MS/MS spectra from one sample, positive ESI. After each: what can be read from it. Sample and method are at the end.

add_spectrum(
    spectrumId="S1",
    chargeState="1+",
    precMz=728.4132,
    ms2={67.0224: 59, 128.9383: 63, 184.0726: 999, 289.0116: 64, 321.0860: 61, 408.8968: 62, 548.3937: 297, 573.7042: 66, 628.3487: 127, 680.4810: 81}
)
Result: No confident match or formula. Retention time: 26.9 min.

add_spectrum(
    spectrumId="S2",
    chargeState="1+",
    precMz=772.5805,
    ms2={58.0656: (312, "C3H8N+"), 67.0546: (134, "C5H7+"), 69.0703: (185, "C5H9+"), 81.0701: (233, "C6H9+"), 83.0857: (218, "C6H11+"), 95.0855: (333, "C7H11+"), 97.1011: (193, "C7H13+"), 109.1010: (229, "C8H13+"), 265.2514: (137, "C18H33O+"), 617.5471: (999, "C40H73O4+")}
)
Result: Lipid PE 38:2 (C43H82NO8P, [M+H]+); chains and positions are not fixed. Retention time: 26.9 min.

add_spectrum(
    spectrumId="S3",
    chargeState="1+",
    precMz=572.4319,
    ms2={150.0212: (107, "C4H8NO3S+"), 236.2363: (42, "C16H30N+"), 250.2517: (736, "C17H32N+"), 318.2080: (59, "C16H32NO3S+"), 332.2237: (999, "C17H34NO3S+")}
)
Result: The ion is C32H62NO5S+. Retention time: 26.9 min.
Possible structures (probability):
- CCCCCC=CCCCCCCCC(=O)NC(CS(=O)(=O)O)C(O)C=CCCCCCCCCCCCC as [M+H]+: 28%
- CC(C)CCCCCCCCCC=CC(O)C(CS(=O)(=O)O)NC(=O)C(O)CCCCCCCCCCC(C)C as [M+H-H2O]+: 9%
- none of these: 63%

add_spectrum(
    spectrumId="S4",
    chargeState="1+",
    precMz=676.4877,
    ms2={57.0704: (116, "C4H9+"), 69.0703: (165, "C5H9+"), 81.0701: (247, "C6H9+"), 83.0857: (164, "C6H11+"), 95.0855: (247, "C7H11+"), 97.1012: (134, "C7H13+"), 109.1010: (145, "C8H13+"), 111.1165: (123, "C8H15+"), 184.0726: (531, "C5H15NO4P+"), 535.4702: (999, "C34H63O4+")}
)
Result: The ion is C36H71NO8P+. Class: Glycerophospholipids. Retention time: 26.9 min.

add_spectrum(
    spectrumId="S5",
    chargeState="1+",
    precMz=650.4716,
    ms2={57.0704: (185, "C4H9+"), 71.0859: (183, "C5H11+"), 81.0701: (130, "C6H9+"), 95.0855: (226, "C7H11+"), 97.1013: (150, "C7H13+"), 109.1011: (134, "C8H13+"), 111.1168: (121, "C8H15+"), 123.1165: (121, "C9H15+"), 184.0725: (397, "C5H15NO4P+"), 509.4545: (999, "C32H61O4+")}
)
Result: The ion is C34H69NO8P+. Retention time: 26.8 min.

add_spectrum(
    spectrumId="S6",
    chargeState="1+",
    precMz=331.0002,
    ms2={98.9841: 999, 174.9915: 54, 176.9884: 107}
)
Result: Unassigned. Retention time: 27.0 min.

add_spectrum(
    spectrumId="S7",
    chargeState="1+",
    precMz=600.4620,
    ms2={150.0212: (100, "C4H8NO3S+"), 250.2518: (720, "C17H32N+"), 332.2237: (999, "C17H34NO3S+")}
)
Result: The ion is C34H66NO5S+. Retention time: 26.9 min.
Possible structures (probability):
- Flavocristamide A, CC(C)CCCCCCCCCC=CC(O)C(CS(=O)(=O)O)NC(=O)CC(O)CCCCCCCCCCCC(C)C as [M+H-H2O]+: 19%
- CCCCCCCC=CCCCCCCCC(=O)NC(CS(=O)(=O)O)C(O)C=CCCCCCCCCCCCC as [M+H]+: 5%
- none of these: 76%

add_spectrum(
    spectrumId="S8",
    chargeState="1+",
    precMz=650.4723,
    ms2={57.0704: (198, "C4H9+"), 71.0859: (227, "C5H11+"), 81.0702: (203, "C6H9+"), 95.0856: (247, "C7H11+"), 97.1011: (198, "C7H13+"), 109.1011: (215, "C8H13+"), 111.1167: (154, "C8H15+"), 123.1167: (172, "C9H15+"), 184.0727: (426, "C5H15NO4P+"), 509.4551: (999, "C32H61O4+")}
)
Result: The ion is C34H69NO8P+. Retention time: 27.0 min.

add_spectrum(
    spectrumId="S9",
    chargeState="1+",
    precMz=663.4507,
    ms2={332.2236: 68, 439.2017: (263, "C26H32O4P+"), 495.2639: (999, "C30H40O4P+"), 551.3263: (347, "C34H48O4P+"), 607.3881: (69, "C38H56O4P+ (C4H8 lost)")}
)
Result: Tris(2,4-di-tert-butylphenyl)phosphate, C42H63O4P, [M+H]+, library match (level 2). SMILES CC(C)(C)c1ccc(OP(=O)(Oc2ccc(C(C)(C)C)cc2C(C)(C)C)Oc2ccc(C(C)(C)C)cc2C(C)(C)C)c(C(C)(C)C)c1. Retention time: 26.8 min.

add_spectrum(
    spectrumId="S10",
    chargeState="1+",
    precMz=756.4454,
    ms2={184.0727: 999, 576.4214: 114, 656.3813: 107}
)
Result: No annotation. Retention time: 27.0 min.

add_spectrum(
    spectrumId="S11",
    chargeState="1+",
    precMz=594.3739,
    ms2={67.0547: (54, "C5H7+"), 76.0396: (51, "C2H6NO2+"), 95.0856: (85, "C7H11+"), 109.1009: (124, "C8H13+"), 155.1060: (47, "C9H15O2+"), 173.1173: (60, "C9H17O3+"), 184.0727: (999, "C5H15NO4P+"), 250.2518: (45, "C17H32N+"), 453.3558: (386, "C27H49O5+"), 514.4584: 258}
)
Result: The ion is C29H57NO9P+. Retention time: 26.8 min.

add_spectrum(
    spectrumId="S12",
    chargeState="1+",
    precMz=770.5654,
    ms2={72.0811: (122, "C4H10N+"), 81.0701: (73, "C6H9+"), 86.0965: (49, "C5H12N+"), 95.0856: (85, "C7H11+"), 109.1010: (49, "C8H13+"), 170.0570: (90, "C4H13NO4P+"), 184.0725: (999, "C5H15NO4P+"), 339.2875: (158, "C21H39O3+"), 601.5153: 96}
)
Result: The ion is C43H81NO8P+. Class: Glycerophospholipids. Retention time: 26.8 min.

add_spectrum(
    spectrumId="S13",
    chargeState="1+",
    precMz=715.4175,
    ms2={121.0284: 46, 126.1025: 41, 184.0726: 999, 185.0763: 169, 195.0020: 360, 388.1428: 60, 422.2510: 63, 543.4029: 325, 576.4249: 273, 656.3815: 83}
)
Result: Unknown. Retention time: 26.8 min.

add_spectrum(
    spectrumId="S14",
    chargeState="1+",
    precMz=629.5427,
    ms2={76.0396: (999, "C2H6NO2+"), 81.0701: (65, "C6H9+"), 83.0855: (72, "C6H11+"), 97.1009: (75, "C7H13+"), 109.1009: (53, "C8H13+"), 135.1162: (52, "C10H15+"), 219.2096: (145, "C16H27+"), 237.2199: 158, 312.2518: (871, "C18H34NO3+"), 330.2616: 141}
)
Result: The ion is C36H73N2O6+. Another ion of the same compound would help confirm this. Retention time: 26.8 min.

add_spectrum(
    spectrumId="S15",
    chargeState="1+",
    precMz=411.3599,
    ms2={83.0853: (74, "C6H11+"), 95.0858: (81, "C7H11+"), 109.1009: (70, "C8H13+"), 121.1008: (70, "C9H13+"), 187.1474: (145, "C14H19+"), 258.8996: 72, 299.2366: (79, "C21H31O+"), 378.3257: 78, 393.3504: (929, "C29H45+ (H2O lost)"), 411.3607: (999, "precursor")}
)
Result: The ion is C29H47O+. Retention time: 26.8 min.

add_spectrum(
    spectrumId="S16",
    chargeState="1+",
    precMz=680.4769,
    ms2={66.8910: 225, 74.0969: 64, 179.8904: 44, 439.2033: (80, "C26H32O4P+"), 495.2647: (999, "C30H40O4P+"), 512.2436: 49, 540.1966: 42, 551.3253: 728, 588.7652: 42, 607.3907: (219, "C38H56O4P+ (C4H11N lost)")}
)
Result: The ion is C42H67NO4P+. Another ion of the same compound would help confirm this. Retention time: 26.8 min.

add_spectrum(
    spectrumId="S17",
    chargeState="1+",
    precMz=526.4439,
    ms2={76.0396: (999, "C2H6NO2+"), 83.0856: (72, "C6H11+"), 109.1014: (56, "C8H13+"), 121.1006: (55, "C9H13+"), 135.1166: (66, "C10H15+"), 205.1946: (79, "C15H25+"), 223.2048: (219, "C15H27O+"), 284.2189: 62, 298.2366: (206, "C17H32NO3+"), 312.2522: (67, "C18H34NO3+")}
)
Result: The ion is C31H60NO5+. Retention time: 27.0 min.

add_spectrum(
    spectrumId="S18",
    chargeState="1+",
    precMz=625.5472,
    ms2={70.0655: (134, "C4H8N+"), 84.0809: (962, "C5H10N+"), 115.0863: (453, "C5H11N2O+"), 129.1017: (999, "C6H13N2O+"), 130.0857: (201, "C6H12NO2+"), 147.1121: (238, "C6H15N2O2+"), 365.3141: 262, 383.3250: (641, "C22H43N2O3+"), 401.3353: (281, "C22H45N2O4+"), 625.5489: (170, "precursor")}
)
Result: Ion C37H73N2O5+, likely [M+H]+ of C37H72N2O5; structure open. Retention time: 26.8 min.

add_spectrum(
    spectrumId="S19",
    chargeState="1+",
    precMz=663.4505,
    ms2={332.2238: 54, 439.2016: (257, "C26H32O4P+"), 495.2639: (999, "C30H40O4P+"), 551.3262: (333, "C34H48O4P+"), 607.3879: (67, "C38H56O4P+ (C4H8 lost)")}
)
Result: Tris(2,4-di-tert-butylphenyl)phosphate, C42H63O4P, [M+H]+, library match (level 2). SMILES CC(C)(C)c1ccc(OP(=O)(Oc2ccc(C(C)(C)C)cc2C(C)(C)C)Oc2ccc(C(C)(C)C)cc2C(C)(C)C)c(C(C)(C)C)c1 A positional isomer or stereoisomer could give the same spectrum. Retention time: 27.0 min.

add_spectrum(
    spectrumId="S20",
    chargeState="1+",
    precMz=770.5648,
    ms2={72.0810: (132, "C4H10N+"), 81.0700: (77, "C6H9+"), 83.0857: (44, "C6H11+"), 86.0966: (49, "C5H12N+"), 95.0855: (79, "C7H11+"), 109.1010: (61, "C8H13+"), 170.0570: (114, "C4H13NO4P+"), 184.0725: (999, "C5H15NO4P+"), 339.2875: (151, "C21H39O3+"), 601.5155: 91}
)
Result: The ion is C43H81NO8P+. Class: Glycerophospholipids. Retention time: 27.0 min.

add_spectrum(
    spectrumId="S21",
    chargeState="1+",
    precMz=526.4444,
    ms2={76.0396: (999, "C2H6NO2+"), 83.0857: (98, "C6H11+"), 97.1010: (91, "C7H13+"), 109.1010: (92, "C8H13+"), 121.1008: (111, "C9H13+"), 123.1162: (45, "C9H15+"), 135.1164: (92, "C10H15+"), 205.1941: (87, "C15H25+"), 223.2053: (173, "C15H27O+"), 298.2350: 227}
)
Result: Ion C31H60NO5+, likely [M+H]+ of C31H59NO5; structure open. Retention time: 26.8 min.
Possible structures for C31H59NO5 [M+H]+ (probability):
- 2-(8-tetradecanoyloxypentadecanoylamino)acetic acid, CCCCCCCCCCCCCC(=O)OC(CCCCCCC)CCCCCCC(=O)NCC(=O)O: 15%
- 2-(8-pentadecanoyloxytetradecanoylamino)acetic acid, CCCCCCCCCCCCCCC(=O)OC(CCCCCC)CCCCCCC(=O)NCC(=O)O: 6%
- CC(C)CCCCCCCCCCC(=O)OC(CCCCCCCCCC(C)C)CC(=O)NCC(=O)O (in silico): 3%
- none of these: 76%

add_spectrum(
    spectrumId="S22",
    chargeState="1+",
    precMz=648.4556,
    ms2={81.0700: (170, "C6H9+"), 83.0858: (209, "C6H11+"), 95.0856: (207, "C7H11+"), 97.1013: (190, "C7H13+"), 109.1008: (180, "C8H13+"), 111.1165: (99, "C8H15+"), 123.1166: (107, "C9H15+"), 184.0727: (999, "C5H15NO4P+"), 237.2206: (104, "C16H29O+"), 507.4401: (912, "C32H59O4+")}
)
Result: The ion is C34H67NO8P+. Class: Glycerophospholipids. Retention time: 26.9 min.

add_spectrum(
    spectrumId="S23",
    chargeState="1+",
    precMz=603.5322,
    ms2={55.0548: (295, "C4H7+"), 67.0546: (465, "C5H7+"), 69.0702: (791, "C5H9+"), 81.0701: (777, "C6H9+"), 83.0857: (725, "C6H11+"), 95.0856: (999, "C7H11+"), 97.1012: (562, "C7H13+"), 109.1011: (526, "C8H13+"), 121.1009: (375, "C9H13+"), 135.1164: (356, "C10H15+")}
)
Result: Ion C39H71O4+, likely [M+H-H2O]+ of C39H72O5; structure open. Retention time: 26.9 min.

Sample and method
Species: Aquimarina amphilecti
Mass spectrometer: Q Exactive Plus
Preparation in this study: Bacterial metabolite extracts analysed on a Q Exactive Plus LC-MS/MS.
Setting: Wadden Sea isolate
Material: bacterial metabolite extract
Project: microbeMASST submission MPI Bremen
Keywords: Bacteria, Metabolite extract
Repository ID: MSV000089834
